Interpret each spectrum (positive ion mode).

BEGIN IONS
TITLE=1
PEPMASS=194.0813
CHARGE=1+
79.054 27
105.033 25
110.060 120 C6H8NO+ (C4H4O2 lost)
123.044 46 C7H7O2+ (C3H5NO lost)
135.044 80 C8H7O2+ (C2H5NO lost)
148.075 36 C9H10NO+ (CH2O2 lost)
149.023 713 C8H5O3+ (C2H7N lost)
166.123 20
176.070 62 C10H10NO2+ (H2O lost)
194.081 999 precursor
END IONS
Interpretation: C10H12NO3+; most likely C10H11NO3 as [M+H]+. No structure assigned. Class: Benzene and substituted derivatives. Estimated probability 0.97. Eluted at 248 s.

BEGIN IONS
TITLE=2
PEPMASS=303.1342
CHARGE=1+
86.096 30 C5H12N+
160.096 29 C7H14NO3+
233.136 31
257.127 59 C15H17N2O2+ (CH2O2 lost)
259.107 38 C14H15N2O3+ (C2H4O lost)
259.145 40 C15H19N2O2+ (CO2 lost)
285.088 42
285.123 329 C16H17N2O3+ (H2O lost)
285.159 34
303.135 999 precursor
END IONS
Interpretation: Ion formula C16H19N2O4+; adduct and structure open. Estimated probability 0.98. Eluted at 250 s.

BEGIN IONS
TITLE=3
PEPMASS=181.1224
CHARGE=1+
83.049 336 C5H7O+ (C6H10O lost)
95.049 107 C6H7O+ (C5H10O lost)
97.065 169 C6H9O+ (C5H8O lost)
107.085 48 C8H11+ (C3H6O2 lost)
121.101 80
125.060 999 C7H9O2+ (C4H8 lost)
135.117 39
145.101 76 C11H13+ (2 H2O lost)
163.112 969 C11H15O+ (H2O lost)
181.122 450 precursor
END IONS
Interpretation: C11H17O2+; most likely C11H16O2 as [M+H]+. No structure assigned. Estimated probability 0.96. Eluted at 253 s.
Structure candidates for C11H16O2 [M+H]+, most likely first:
0.10 3-methyl-1-(7-oxabicyclo[2.2.1]heptan-2-yl)but-2-en-1-one, CC(C)=CC(=O)C1CC2CCC1O2
0.06 2,2-dimethyl-5,6,7,8-tetrahydro-3H-chromen-4-one, CC1(C)CC(=O)C2=C(CCCC2)O1
0.03 CC(C)=CC(=O)CC1CCCC1=O (in silico)
0.81 not listed

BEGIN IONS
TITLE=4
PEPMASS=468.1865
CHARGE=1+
341.138 45 C20H21O5+
343.082 40
369.133 68 C21H21O6+ (CH9NO4 lost)
387.145 174 C21H23O7+ (CH7NO3 lost)
397.125 38
405.159 28
415.137 130 C22H23O8+ (2 H2O + NH3 lost)
433.149 999 C22H25O9+ (H2O + NH3 lost)
451.164 37
468.191 73 precursor
END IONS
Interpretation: C22H30NO10+; most likely C22H26O10 as [M+NH4]+. No structure assigned. Estimated probability 0.98. Eluted at 254 s.

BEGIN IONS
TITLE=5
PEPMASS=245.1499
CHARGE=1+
88.112 62 C5H14N+
100.039 113 C4H6NO2+
112.039 61 C5H6NO2+
140.034 20
158.045 51 C6H8NO4+ (C5H13N lost)
170.118 999 C9H16NO2+ (C2H5NO2 lost)
227.118 20
END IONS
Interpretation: C11H21N2O4+; most likely C11H20N2O4 as [M+H]+. No structure assigned. Class: Carboxylic acids and derivatives. Estimated probability 1.00. Eluted at 254 s.
Structure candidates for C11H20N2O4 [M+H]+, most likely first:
0.43 2-[[4-(3-methylbutylamino)-4-oxobutanoyl]amino]acetic acid, CC(C)CCNC(=O)CCC(=O)NCC(=O)O
0.32 2-[[4-oxo-4-(pentylamino)butanoyl]amino]acetic acid, CCCCCNC(=O)CCC(=O)NCC(=O)O
0.25 not listed

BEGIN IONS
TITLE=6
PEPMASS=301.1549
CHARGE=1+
191.107 12 C12H15O2+
202.058 26
220.069 26
241.072 11
255.112 24 C15H15N2O2+ (C2H6O lost)
257.129 15 C15H17N2O2+ (C2H4O lost)
283.073 11
283.109 57
283.144 158 C17H19N2O2+ (H2O lost)
301.155 999 precursor
END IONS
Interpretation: Ion formula C17H21N2O3+; adduct and structure open. Estimated probability 0.98. Eluted at 257 s.

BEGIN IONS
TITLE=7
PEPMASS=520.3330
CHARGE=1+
87.044 89 C4H7O2+
89.060 999 C4H9O2+ (piece *CCOCCO)
131.070 35 C6H11O3+
133.086 691
177.112 214 C8H17O4+ (piece *CCOCCOCCOCCO)
221.138 31 C10H21O5+ (piece *CCOCCOCCOCCOCCO)
503.306 114 C22H47O12+ (NH3 lost)
END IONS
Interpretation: undecaethylene glycol, C22H46O12, [M+NH4]+, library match (level 2). SMILES C(COCCOCCOCCOCCOCCOCCOCCOCCO)OCCOCCO. Eluted at 258 s.

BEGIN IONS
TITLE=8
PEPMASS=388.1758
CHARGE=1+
87.044 362 C4H7O2+
89.060 35
113.060 31 C6H9O2+
131.070 107 C6H11O3+
219.122 53 C10H19O5+
250.123 32 C17H16NO+
310.144 31 C19H20NO3+ (C2H6O3 lost)
328.155 30 C19H22NO4+ (C2H4O2 lost)
370.167 31
388.176 999 precursor
END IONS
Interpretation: Ion formula C21H26NO6+; adduct and structure open. Estimated probability 0.96. Eluted at 259 s.

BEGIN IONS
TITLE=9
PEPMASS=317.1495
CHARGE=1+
86.096 21 C5H12N+
174.091 51 C11H12NO+
257.129 111 C15H17N2O2+ (C2H4O2 lost)
271.140 26
273.160 18 C16H21N2O2+ (CO2 lost)
285.124 33 C16H17N2O3+ (CH4O lost)
299.102 47
299.139 92 C17H19N2O3+ (H2O lost)
299.175 21
317.150 999 precursor
END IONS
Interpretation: Ion formula C17H21N2O4+; adduct and structure open. Estimated probability 0.96. Eluted at 268 s.

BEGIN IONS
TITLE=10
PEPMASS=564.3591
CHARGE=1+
87.044 109 C4H7O2+
89.060 999 C4H9O2+ (piece *CCOCCO)
107.070 25
131.070 43 C6H11O3+
133.086 698
175.097 24 C8H15O4+
177.112 215 C8H17O4+ (piece *CCOCCOCCOCCO)
221.138 33 C10H21O5+ (piece *CCOCCOCCOCCOCCO)
283.176 22
547.333 88 C24H51O13+ (NH3 lost)
END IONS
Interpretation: [M+NH4]+ of dodecaethylene glycol (C24H50O13); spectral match. OCCOCCOCCOCCOCCOCCOCCOCCOCCOCCOCCOCCO. Belongs to Organic oxygen compounds > Organooxygen compounds. Eluted at 269 s.

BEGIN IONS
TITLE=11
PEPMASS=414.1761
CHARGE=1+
287.128 242 C17H19O4+
305.139 228 C17H21O5+
315.123 318 C18H19O5+ (CH9NO4 lost)
333.133 556 C18H21O6+ (CH7NO3 lost)
351.144 501 C18H23O7+ (CH5NO2 lost)
361.128 476 C19H21O7+ (2 H2O + NH3 lost)
361.165 329
379.139 999 C19H23O8+ (H2O + NH3 lost)
379.177 251
397.149 548 C19H25O9+ (NH3 lost)
END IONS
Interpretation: C19H28NO9+; most likely C19H24O9 as [M+NH4]+. No structure assigned. Estimated probability 0.96. Eluted at 271 s.

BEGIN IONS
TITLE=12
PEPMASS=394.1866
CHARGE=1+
299.128 326 C18H19O4+ (C2H9NO3 lost)
313.144 182 C19H21O4+ (CH7NO3 lost)
317.139 164 C18H21O5+ (C2H7NO2 lost)
323.128 185 C20H19O4+ (H9NO3 lost)
341.138 669 C20H21O5+ (2 H2O + NH3 lost)
359.150 999 C20H23O6+ (H2O + NH3 lost)
376.141 278
376.180 181
377.160 721 C20H25O7+ (NH3 lost)
394.191 391
END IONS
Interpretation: Ion formula C20H28NO7+; adduct and structure open. Estimated probability 1.00. Eluted at 271 s.

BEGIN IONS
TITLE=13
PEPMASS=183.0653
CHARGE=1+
95.049 728 C6H7O+ (C3H4O3 lost)
105.045 26
123.044 999 C7H7O2+ (C2H4O2 lost)
123.080 30
140.047 266 C7H8O3+•
155.070 338 C8H11O3+ (CO lost)
165.055 30
183.066 100 precursor
END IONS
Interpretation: C9H11O4+; most likely C9H10O4 as [M+H]+. No structure assigned. Estimated probability 0.96. Eluted at 272 s.
Structure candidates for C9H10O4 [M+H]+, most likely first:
0.28 Syringaldehyde, COc1cc(C=O)cc(OC)c1O
0.03 5-hydroxy-2,4-dimethoxybenzaldehyde, COc1cc(OC)c(C=O)cc1O
0.03 4-hydroxy-2,5-dimethoxybenzaldehyde, COc1cc(C=O)c(OC)cc1O
0.66 not listed

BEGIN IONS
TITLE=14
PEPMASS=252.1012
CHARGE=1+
100.087 166 C4H10N3+
118.094 27
121.028 48
153.021 33 C7H6ClN2+ (C4H9N3 lost)
170.048 99 C7H9ClN3+ (C4H6N2 lost)
193.053 179 C10H10ClN2+ (CH5N3 lost)
195.043 478 C8H8ClN4+ (C3H7N lost)
234.076 27
235.075 26 C11H12ClN4+ (NH3 lost)
252.102 999 precursor
END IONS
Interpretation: C11H14ClN5, [M+H]+: Cycloguanil or an isomer (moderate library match). CC1(C)N=C(N)N=C(N)N1c1ccc(Cl)cc1. Compound class: Organoheterocyclic compounds / Triazines. Eluted at 274 s.

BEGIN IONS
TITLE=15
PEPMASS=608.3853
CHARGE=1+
87.044 131 C4H7O2+
89.060 999 C4H9O2+
131.070 43
133.086 680
175.096 28
177.112 200 C8H17O4+
221.138 34 C10H21O5+
256.015 49
258.012 28
591.358 61
END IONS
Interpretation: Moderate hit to HO-PEG13-OH, OCCOCCOCCOCCOCCOCCOCCOCCOCCOCCOCCOCCOCCO; C26H54O14 as [M+NH4]+. The formula is firmer than the structure. Eluted at 277 s.

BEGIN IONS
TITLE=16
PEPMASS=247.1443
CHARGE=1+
125.096 10
187.123 192 C12H15N2+ (C2H4O2 lost)
201.140 15
229.134 362 C14H17N2O+ (H2O lost)
247.144 999 precursor
END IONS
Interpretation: Ion formula C14H19N2O2+; adduct and structure open. Class: Benzimidazoles. Estimated probability 1.00. Eluted at 277 s.

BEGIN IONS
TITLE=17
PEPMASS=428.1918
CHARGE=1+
103.039 447 C4H7O3+
135.080 657
153.091 736 C9H13O2+
315.122 514 C18H19O5+
329.139 478 C19H21O5+ (CH9NO4 lost)
347.149 666 C19H23O6+ (CH7NO3 lost)
365.160 461 C19H25O7+ (CH5NO2 lost)
375.144 878 C20H23O7+ (2 H2O + NH3 lost)
393.154 999 C20H25O8+ (H2O + NH3 lost)
411.169 550
END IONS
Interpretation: C20H30NO9+; most likely C20H26O9 as [M+NH4]+. No structure assigned. Estimated probability 0.99. Eluted at 280 s.

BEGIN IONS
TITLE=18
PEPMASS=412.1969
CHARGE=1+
313.143 303 C19H21O4+ (CH9NO4 lost)
331.117 334 C18H19O6+ (C2H11NO2 lost)
331.154 585 C19H23O5+ (CH7NO3 lost)
349.128 515 C18H21O7+ (C2H9NO lost)
349.165 287 C19H25O6+ (CH5NO2 lost)
359.149 607 C20H23O6+ (2 H2O + NH3 lost)
377.122 750
377.160 999 C20H25O7+ (H2O + NH3 lost)
395.133 574
395.172 434
END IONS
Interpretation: Ion formula C20H30NO8+; adduct and structure open. Estimated probability 1.00. Eluted at 282 s.

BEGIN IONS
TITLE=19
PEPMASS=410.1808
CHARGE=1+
283.133 222 C18H19O3+
287.128 211 C17H19O4+
311.128 261 C19H19O4+ (CH9NO4 lost)
329.138 531 C19H21O5+ (CH7NO3 lost)
347.111 208 C18H19O7+ (C2H9NO lost)
347.150 427 C19H23O6+ (CH5NO2 lost)
357.133 506 C20H21O6+ (2 H2O + NH3 lost)
375.144 999 C20H23O7+ (H2O + NH3 lost)
392.178 302
393.157 788
END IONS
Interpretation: C20H28NO8+; most likely C20H24O8 as [M+NH4]+. No structure assigned. Estimated probability 0.94. Eluted at 282 s.

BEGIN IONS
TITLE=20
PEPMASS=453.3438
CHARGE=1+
100.112 207 C6H14N+
182.154 62 C11H20NO+
209.165 247 C12H21N2O+
210.149 218 C12H20NO2+
226.191 85 C12H24N3O+
336.228 86 C18H30N3O3+
389.162 59
435.171 75
435.333 318 C24H43N4O3+ (H2O lost)
453.343 999 precursor
END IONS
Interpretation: Level 4: C24H44N4O4 | [M+H]+. Eluted at 283 s.

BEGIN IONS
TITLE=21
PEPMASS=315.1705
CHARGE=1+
121.065 492 C8H9O+
175.087 72 C10H11N2O+
193.097 123 C10H13N2O2+
194.105 101 C10H14N2O2+•
203.118 101 C12H15N2O+
204.126 47
297.088 28
297.124 58
297.159 28 C18H21N2O2+ (H2O lost)
315.171 999 precursor
END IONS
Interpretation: C18H23N2O3+; most likely C18H22N2O3 as [M+H]+. No structure assigned. Estimated probability 0.74. Eluted at 283 s.

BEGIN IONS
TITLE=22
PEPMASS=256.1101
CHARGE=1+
131.073 55
139.031 79 C8H8Cl+
166.042 90 C9H9ClN+ (C4H10O2 lost)
167.027 31
167.049 103 C9H10ClN+•
184.052 57 C9H11ClNO+ (C4H8O lost)
238.099 999 C13H17ClNO+ (H2O lost)
256.109 37 precursor
END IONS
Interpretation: [M+H]+ of C13H18ClNO2: Radafaxine, CC1NC(C)(C)COC1(O)c1cccc(Cl)c1, or an isomer much like it. Estimated probability 0.96. Eluted at 284 s.
Structure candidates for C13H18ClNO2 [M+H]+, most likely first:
0.10 Radafaxine, CC1NC(C)(C)COC1(O)c1cccc(Cl)c1
0.03 hydroxybupropion, CC(NC(C)(C)CO)C(=O)c1cccc(Cl)c1
0.87 not listed

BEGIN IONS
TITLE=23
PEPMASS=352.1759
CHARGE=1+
93.057 34 C6H7N+•
94.065 63 C6H8N+
118.065 33 C8H8N+
136.076 135 C8H10NO+
137.084 73 C8H11NO+•
138.091 91 C8H12NO+
154.086 22 C8H12NO2+
262.144 28 C15H20NO3+ (C3H6O3 lost)
320.149 26 C17H22NO5+ (CH4O lost)
352.176 999 precursor
END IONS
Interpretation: Ion formula C18H26NO6+; adduct and structure open. Estimated probability 1.00. Eluted at 284 s.

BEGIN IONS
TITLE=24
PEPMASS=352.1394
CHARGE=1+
93.057 260 C6H7N+•
94.065 448 C6H8N+
118.065 237 C8H8N+
136.076 999 C8H10NO+
137.084 503 C8H11NO+•
138.091 660 C8H12NO+
154.086 185 C8H12NO2+
292.119 152 C15H18NO5+ (C2H4O2 lost)
320.150 162
352.139 803 precursor
END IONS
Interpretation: C17H22NO7+; most likely C17H21NO7 as [M+H]+. No structure assigned. Estimated probability 0.84. Eluted at 285 s.
Structure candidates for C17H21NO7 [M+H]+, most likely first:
0.11 CC=C1CC(=O)C(C)(O)C(=O)OCC2=CC[N+]3([O-])CCC(OC1=O)C23 (in silico)
0.03 CC=C1CC(=O)C(C)(O)C(=O)OCC2C(O)CN3C=CC(OC1=O)C23 (in silico)
0.03 CC1C(=O)OC2(C)CC(=O)OCC3=CCN4CC(O)C(OC(=O)C12)C34 (in silico)
0.83 not listed

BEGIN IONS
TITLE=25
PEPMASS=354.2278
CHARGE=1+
114.091 153 C6H12NO+
125.096 23 C8H13O+
126.128 52 C8H16N+
149.096 36 C10H13O+
165.091 43 C10H13O2+
175.075 25 C11H11O2+
193.086 54 C11H13O3+
318.206 23 C19H28NO3+ (2 H2O lost)
336.217 357 C19H30NO4+ (H2O lost)
354.228 999 precursor
END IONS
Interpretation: C19H32NO5+; most likely C19H31NO5 as [M+H]+. No structure assigned. Estimated probability 0.96. Eluted at 285 s.

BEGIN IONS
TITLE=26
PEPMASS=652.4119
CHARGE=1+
87.044 156 C4H7O2+
89.060 999 C4H9O2+
107.070 22
131.070 56 C6H11O3+
133.086 697
175.096 36 C8H15O4+
177.112 207 C8H17O4+
221.138 29 C10H21O5+
635.386 52 C28H59O15+ (NH3 lost)
END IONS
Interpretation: Tentative: HO-PEG14-OH (C28H58O15, [M+NH4]+), OCCOCCOCCOCCOCCOCCOCCOCCOCCOCCOCCOCCOCCOCCO, or a close isomer. Eluted at 286 s.

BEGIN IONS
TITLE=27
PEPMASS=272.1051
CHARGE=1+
104.071 32
151.031 35
167.050 539 C9H10ClN+•
168.057 212 C9H11ClN+
191.062 38
208.089 999 C12H15ClN+ (CH2O2 + H2O lost)
226.100 245 C12H17ClNO+ (CH2O2 lost)
237.112 29
254.094 771 C13H17ClNO2+ (H2O lost)
272.105 297 precursor
END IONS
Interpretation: C13H19ClNO3+; most likely C13H18ClNO3 as [M+H]+. No structure assigned. Estimated probability 1.00. Eluted at 289 s.
Structure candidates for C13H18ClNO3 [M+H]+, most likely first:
0.47 CCC(NC(C)C(O)c1ccc(Cl)cc1)C(=O)O
0.03 CCC(NCC(O)c1ccc(Cl)c(C)c1)C(=O)O
0.50 not listed

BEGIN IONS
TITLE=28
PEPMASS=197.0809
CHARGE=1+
107.086 186 C8H11+ (C2H2O4 lost)
119.085 93 C9H11+ (CH2O4 lost)
123.044 83 C7H7O2+ (C3H6O2 lost)
133.101 152
140.047 528 C7H8O3+•
151.075 99 C9H11O2+ (CH2O2 lost)
151.112 90
155.070 999 C8H11O3+ (C2H2O lost)
179.106 267
197.082 227 precursor
END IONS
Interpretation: C10H13O4+; most likely C10H12O4 as [M+H]+. No structure assigned. Estimated probability 0.97. Eluted at 290 s.
Structure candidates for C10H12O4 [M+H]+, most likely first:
0.15 3',5'-Dimethoxy-4'-hydroxyacetophenone, COc1cc(C(C)=O)cc(OC)c1O
0.04 1-(3-hydroxy-4,5-dimethoxyphenyl)ethanone, COc1cc(C(C)=O)cc(O)c1OC
0.81 not listed

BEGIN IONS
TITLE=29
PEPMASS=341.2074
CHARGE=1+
89.060 48
98.096 345 C6H12N+
109.065 22
116.107 61 C6H14NO+
124.112 76 C8H14N+
144.102 846 C7H14NO2+
170.118 999 C9H16NO2+
295.202 155 C16H27N2O3+ (CH2O2 lost)
323.142 43
341.205 319 precursor
END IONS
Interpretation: [M+H]+ of C17H28N2O5: Perindoprilat, CCCC(NC(C)C(=O)N1C(C(=O)O)CC2CCCCC21)C(=O)O, or an isomer much like it. Class: Carboxylic acids and derivatives. Estimated probability 0.97. Eluted at 291 s.
Structure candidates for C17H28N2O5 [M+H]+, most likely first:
0.97 Perindoprilat, CCCC(NC(C)C(=O)N1C(C(=O)O)CC2CCCCC21)C(=O)O
0.03 not listed

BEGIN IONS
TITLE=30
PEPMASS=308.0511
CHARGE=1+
125.015 32 C7H6Cl+
152.026 330 C8H7ClN+
169.005 180 C8H6ClO2+
170.037 165 C8H9ClNO+
198.032 999 C9H9ClNO2+
244.133 30
262.144 33
264.077 41
290.141 57
308.051 231 precursor
END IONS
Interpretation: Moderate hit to Clopidogrel carboxylic acid, O=C(O)C(c1ccccc1Cl)N1CCc2sccc2C1; C15H14ClNO2S as [M+H]+. The formula is firmer than the structure. Eluted at 295 s.

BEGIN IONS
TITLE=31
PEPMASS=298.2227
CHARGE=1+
87.081 210 C5H11O+
89.060 999 C4H9O2+
131.107 303 C7H15O2+
133.086 398
175.133 122
235.133 97
263.128 153
280.133 96
281.139 98
281.196 452 C13H29O6+ (NH3 lost)
END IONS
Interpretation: C13H32NO6+; most likely C13H28O6 as [M+NH4]+. No structure assigned. Estimated probability 0.98. Eluted at 295 s.
Structure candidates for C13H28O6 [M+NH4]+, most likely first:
0.46 2-[2-[2-[2-(2-propoxyethoxy)ethoxy]ethoxy]ethoxy]ethanol, CCCOCCOCCOCCOCCOCCO
0.54 not listed

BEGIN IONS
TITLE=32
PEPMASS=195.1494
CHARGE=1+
93.070 135 C7H9+
107.086 239 C8H11+ (C3H8N2O lost)
121.101 22
135.080 169
135.117 999 C10H15+ (CH4N2O lost)
149.096 35
153.091 27
177.055 52
177.091 41
195.149 217 precursor
END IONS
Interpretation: Ion formula C11H19N2O+; adduct and structure open. Estimated probability 1.00. Eluted at 296 s.

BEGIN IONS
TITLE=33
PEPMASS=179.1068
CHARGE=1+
91.054 55 C7H7+ (C4H8O2 lost)
93.070 79 C7H9+ (C4H6O2 lost)
105.070 102 C8H9+ (C3H6O2 lost)
107.086 203 C8H11+ (C3H4O2 lost)
119.086 80 C9H11+ (C2H4O2 lost)
133.101 381
151.112 50 C10H15O+ (CO lost)
161.060 57
161.096 223 C11H13O+ (H2O lost)
179.106 999 precursor
END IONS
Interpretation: Ion formula C11H15O2+; adduct and structure open. Estimated probability 1.00. Eluted at 298 s.

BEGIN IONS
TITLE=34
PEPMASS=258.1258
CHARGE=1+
151.031 32
168.057 999 C9H11ClN+ (C4H10O2 lost)
184.052 37
186.068 102 C9H13ClNO+ (C4H8O lost)
240.118 52
258.125 352 precursor
END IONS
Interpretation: C13H21ClNO2+; most likely C13H20ClNO2 as [M+H]+. No structure assigned. Class: Benzene and substituted derivatives. Estimated probability 0.97. Eluted at 299 s.
Structure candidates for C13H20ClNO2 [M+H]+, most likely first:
0.15 CC(NC(C)(C)CO)C(O)c1ccc(Cl)cc1
0.13 CC(NC(C)(C)CO)C(O)c1cccc(Cl)c1
0.72 not listed

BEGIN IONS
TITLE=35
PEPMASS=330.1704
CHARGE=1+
107.049 999 C7H7O+
132.102 133 C6H14NO2+
136.076 298 C8H10NO+
145.065 196 C10H9O+
150.091 290 C9H12NO+
206.118 74 C12H16NO2+
239.107 124 C16H15O2+ (C3H9NO2 lost)
256.133 111 C16H18NO2+ (C3H6O2 lost)
312.159 240 C19H22NO3+ (H2O lost)
330.171 293 precursor
END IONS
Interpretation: Ion formula C19H24NO4+; adduct and structure open. Class: Benzene and substituted derivatives. Estimated probability 1.00. Eluted at 300 s.

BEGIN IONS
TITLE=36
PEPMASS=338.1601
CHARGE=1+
154.050 374 C7H8NO3+
164.070 83 C9H10NO2+
182.081 100 C9H12NO3+
203.107 109 C13H15O2+
243.124 82 C15H17NO2+•
274.144 175 C16H20NO3+ (CH2O2 + H2O lost)
292.155 135 C16H22NO4+ (CH2O2 lost)
302.140 91
320.150 146 C17H22NO5+ (H2O lost)
338.161 999 precursor
END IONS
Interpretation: C17H24NO6+; most likely C17H23NO6 as [M+H]+. No structure assigned. Estimated probability 0.87. Eluted at 302 s.

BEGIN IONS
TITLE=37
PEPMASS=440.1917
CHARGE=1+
299.128 282 C18H19O4+
313.144 304 C19H21O4+
331.154 218 C19H23O5+
341.138 343 C20H21O5+ (CH9NO4 lost)
359.149 628 C20H23O6+ (CH7NO3 lost)
377.160 514 C20H25O7+ (CH5NO2 lost)
387.143 606 C21H23O7+ (2 H2O + NH3 lost)
387.182 250
405.154 999 C21H25O8+ (H2O + NH3 lost)
423.170 608
END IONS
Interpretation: C21H30NO9+; most likely C21H26O9 as [M+NH4]+. No structure assigned. Estimated probability 0.96. Eluted at 303 s.

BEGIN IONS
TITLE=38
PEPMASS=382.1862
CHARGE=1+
121.065 144 C8H9O+
205.086 110 C12H13O3+
217.086 145 C13H13O3+
259.133 191 C16H19O3+
301.143 292 C18H21O4+ (CH7NO3 lost)
319.154 177 C18H23O5+ (CH5NO2 lost)
329.138 350 C19H21O5+ (2 H2O + NH3 lost)
347.149 681 C19H23O6+ (H2O + NH3 lost)
365.160 999 C19H25O7+ (NH3 lost)
382.183 162 precursor
END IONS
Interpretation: C19H28NO7+; most likely C19H24O7 as [M+NH4]+. No structure assigned. Estimated probability 0.94. Eluted at 305 s.

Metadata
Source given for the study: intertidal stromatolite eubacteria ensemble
Mass spectrometer: Q Exactive
Study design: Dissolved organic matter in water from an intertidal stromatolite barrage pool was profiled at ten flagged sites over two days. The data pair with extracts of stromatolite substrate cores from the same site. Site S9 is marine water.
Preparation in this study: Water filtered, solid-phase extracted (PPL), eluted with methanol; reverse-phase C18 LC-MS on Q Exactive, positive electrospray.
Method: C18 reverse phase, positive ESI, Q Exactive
Extract: methanol (100%)
Material: pool water (dissolved organic matter)
Setting: stromatolite barrage pool
Site: S4
Project: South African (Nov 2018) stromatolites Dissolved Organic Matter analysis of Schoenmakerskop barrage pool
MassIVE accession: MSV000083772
